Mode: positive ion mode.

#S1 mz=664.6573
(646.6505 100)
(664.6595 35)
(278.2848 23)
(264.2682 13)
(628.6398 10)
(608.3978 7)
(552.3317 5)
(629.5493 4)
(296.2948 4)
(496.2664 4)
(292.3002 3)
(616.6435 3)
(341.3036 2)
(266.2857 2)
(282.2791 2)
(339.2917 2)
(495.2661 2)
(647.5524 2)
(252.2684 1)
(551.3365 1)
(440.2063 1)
Likely formula C43H85NO3 ([M+H]+, ion C43H86NO3+). Class: Sphingolipids. (p = 0.98). Elutes at 9.1 min.
Peak assignments: 664.6595 C43H86NO3+ (precursor); 646.6505 C43H84NO2+ (H2O lost); 628.6398 C43H82NO+ (2 H2O lost); 278.2848 C19H36N+; 264.2682 C18H34N+

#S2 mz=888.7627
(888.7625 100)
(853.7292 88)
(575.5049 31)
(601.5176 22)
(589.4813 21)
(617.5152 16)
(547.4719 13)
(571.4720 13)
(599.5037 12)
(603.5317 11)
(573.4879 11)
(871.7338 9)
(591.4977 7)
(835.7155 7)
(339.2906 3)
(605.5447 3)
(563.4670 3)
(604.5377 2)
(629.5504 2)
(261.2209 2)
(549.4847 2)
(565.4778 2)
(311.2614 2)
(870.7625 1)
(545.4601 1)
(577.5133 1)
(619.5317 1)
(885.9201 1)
Likely formula C55H98O7 ([M+NH4]+, ion C55H102NO7+). Class: Glycerolipids. (p = 0.95). Elutes at 9.1 min.
Peak assignments: 888.7625 C55H102NO7+ (precursor); 871.7338 C55H99O7+ (NH3 lost); 853.7292 C55H97O6+ (H2O + NH3 lost); 835.7155 C55H95O5+ (2 H2O + NH3 lost); 617.5152 C39H69O5+; 603.5317 C39H71O4+; 601.5176 C39H69O4+; 599.5037 C39H67O4+; 591.4977 C37H67O5+; 589.4813 C37H65O5+; 575.5049 C37H67O4+; 573.4879 C37H65O4+; 571.4720 C37H63O4+; 547.4719 C35H63O4+

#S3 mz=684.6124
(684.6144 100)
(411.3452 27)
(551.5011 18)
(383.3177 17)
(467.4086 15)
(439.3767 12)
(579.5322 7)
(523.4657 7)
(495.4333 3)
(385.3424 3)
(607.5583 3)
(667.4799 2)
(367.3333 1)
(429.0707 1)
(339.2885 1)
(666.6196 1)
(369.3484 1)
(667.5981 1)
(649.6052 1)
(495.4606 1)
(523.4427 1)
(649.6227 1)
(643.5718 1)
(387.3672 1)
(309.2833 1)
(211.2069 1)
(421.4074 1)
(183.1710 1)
Lipid: TG 38:0 (C41H78O6, [M+NH4]+). Elutes at 9.2 min.
Peak assignments: 684.6144 C41H82NO6+ (precursor); 579.5322 C37H71O4+; 551.5011 C35H67O4+; 467.4086 C29H55O4+; 439.3767 C27H51O4+; 411.3452 C25H47O4+; 383.3177 C23H43O4+; 367.3333 C27H43+; 339.2885 C21H39O3+

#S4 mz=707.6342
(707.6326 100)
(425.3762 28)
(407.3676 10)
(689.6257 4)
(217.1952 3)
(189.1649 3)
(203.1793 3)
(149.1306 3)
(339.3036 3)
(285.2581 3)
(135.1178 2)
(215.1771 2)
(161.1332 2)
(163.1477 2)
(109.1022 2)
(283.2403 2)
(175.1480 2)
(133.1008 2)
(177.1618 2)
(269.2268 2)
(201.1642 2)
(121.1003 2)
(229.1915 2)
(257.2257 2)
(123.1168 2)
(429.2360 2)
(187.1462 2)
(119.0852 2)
Tentative composition C48H83O3+. (p = 0.53). Elutes at 9.2 min.
Peak assignments: 707.6326 C48H83O3+ (precursor); 689.6257 C48H81O2+ (H2O lost); 425.3762 C30H49O+; 407.3676 C30H47+; 339.3036 C25H39+; 285.2581 C21H33+; 283.2403 C21H31+; 269.2268 C20H29+; 257.2257 C19H29+; 217.1952 C16H25+; 203.1793 C15H23+; 201.1642 C15H21+; 175.1480 C13H19+; 163.1477 C12H19+; 161.1332 C12H17+; 135.1178 C10H15+; 133.1008 C10H13+; 123.1168 C9H15+; 121.1003 C9H13+; 119.0852 C9H11+; 109.1022 C8H13+

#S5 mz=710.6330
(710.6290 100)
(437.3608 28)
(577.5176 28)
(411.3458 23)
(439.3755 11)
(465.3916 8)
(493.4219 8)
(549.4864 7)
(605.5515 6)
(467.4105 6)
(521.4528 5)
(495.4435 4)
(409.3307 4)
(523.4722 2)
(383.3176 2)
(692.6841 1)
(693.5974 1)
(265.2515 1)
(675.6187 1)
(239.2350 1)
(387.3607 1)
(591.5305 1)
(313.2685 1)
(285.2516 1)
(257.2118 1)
Level 3: TG 40:1 | C43H80O6 | [M+NH4]+. Elutes at 9.2 min.
Peak assignments: 710.6290 C43H84NO6+ (precursor); 605.5515 C39H73O4+; 577.5176 C37H69O4+; 549.4864 C35H65O4+; 523.4722 C33H63O4+; 521.4528 C33H61O4+; 495.4435 C31H59O4+; 493.4219 C31H57O4+; 467.4105 C29H55O4+; 465.3916 C29H53O4+; 439.3755 C27H51O4+; 437.3608 C27H49O4+; 411.3458 C25H47O4+; 409.3307 C25H45O4+

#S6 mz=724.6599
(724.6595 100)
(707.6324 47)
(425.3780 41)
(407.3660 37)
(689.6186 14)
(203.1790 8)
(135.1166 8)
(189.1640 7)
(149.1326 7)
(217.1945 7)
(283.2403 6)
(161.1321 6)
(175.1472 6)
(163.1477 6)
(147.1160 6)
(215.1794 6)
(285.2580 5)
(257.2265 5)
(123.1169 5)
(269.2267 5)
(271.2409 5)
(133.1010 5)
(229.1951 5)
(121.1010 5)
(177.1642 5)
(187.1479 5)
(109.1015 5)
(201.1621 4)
Likely formula C48H82O3 ([M+NH4]+, ion C48H86NO3+). (p = 0.82). Elutes at 9.2 min.
Peak assignments: 724.6595 C48H86NO3+ (precursor); 707.6324 C48H83O3+ (NH3 lost); 689.6186 C48H81O2+ (H2O + NH3 lost); 425.3780 C30H49O+; 407.3660 C30H47+; 285.2580 C21H33+; 283.2403 C21H31+; 271.2409 C20H31+; 269.2267 C20H29+; 257.2265 C19H29+; 229.1951 C17H25+; 217.1945 C16H25+; 215.1794 C16H23+; 203.1790 C15H23+; 189.1640 C14H21+; 187.1479 C14H19+; 177.1642 C13H21+; 175.1472 C13H19+; 163.1477 C12H19+; 161.1321 C12H17+; 149.1326 C11H17+; 147.1160 C11H15+; 135.1166 C10H15+; 133.1010 C10H13+; 123.1169 C9H15+; 121.1010 C9H13+; 109.1015 C8H13+

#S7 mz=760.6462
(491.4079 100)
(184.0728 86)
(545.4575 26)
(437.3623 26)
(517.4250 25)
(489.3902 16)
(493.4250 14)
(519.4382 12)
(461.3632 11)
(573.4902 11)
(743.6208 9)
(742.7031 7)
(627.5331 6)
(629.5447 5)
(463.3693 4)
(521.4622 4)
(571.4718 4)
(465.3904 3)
Level 3: TG 44:4 | C47H82O6 | [M+NH4]+. Elutes at 9.2 min.
Peak assignments: 743.6208 C47H83O6+ (NH3 lost); 627.5331 C41H71O4+; 573.4902 C37H65O4+; 545.4575 C35H61O4+; 519.4382 C33H59O4+; 517.4250 C33H57O4+; 493.4250 C31H57O4+; 491.4079 C31H55O4+; 489.3902 C31H53O4+; 461.3632 C29H49O4+; 437.3623 C27H49O4+

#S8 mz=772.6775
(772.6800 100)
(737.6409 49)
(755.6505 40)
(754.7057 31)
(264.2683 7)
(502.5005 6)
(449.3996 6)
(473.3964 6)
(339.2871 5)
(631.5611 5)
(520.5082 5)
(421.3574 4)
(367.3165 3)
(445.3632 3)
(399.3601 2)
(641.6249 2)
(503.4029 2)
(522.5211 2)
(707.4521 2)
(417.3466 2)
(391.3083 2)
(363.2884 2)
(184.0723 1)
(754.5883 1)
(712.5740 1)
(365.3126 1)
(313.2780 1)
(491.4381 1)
Likely formula C49H86O5 ([M+NH4]+, ion C49H90NO5+). Class: Glycerolipids. (p = 0.95). Elutes at 9.2 min.
Peak assignments: 772.6800 C49H90NO5+ (precursor); 755.6505 C49H87O5+ (NH3 lost); 737.6409 C49H85O4+ (H2O + NH3 lost); 641.6249 C44H81O2+; 522.5211 C34H68NO2+; 520.5082 C34H66NO2+; 502.5005 C34H64NO+; 473.3964 C31H53O3+; 449.3996 C29H53O3+; 399.3601 C28H47O+; 339.2871 C21H39O3+; 264.2683 C18H34N+

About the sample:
Sample origin: Homo sapiens
Run details: dose: 200 µM oleate for 24 h; treatment: BSA-oleate; material: HuH-7_Lok liver cell line cells; medium: delipidated serum DMEM; strain: HuH-7_Lok; genotype: vector control
Project: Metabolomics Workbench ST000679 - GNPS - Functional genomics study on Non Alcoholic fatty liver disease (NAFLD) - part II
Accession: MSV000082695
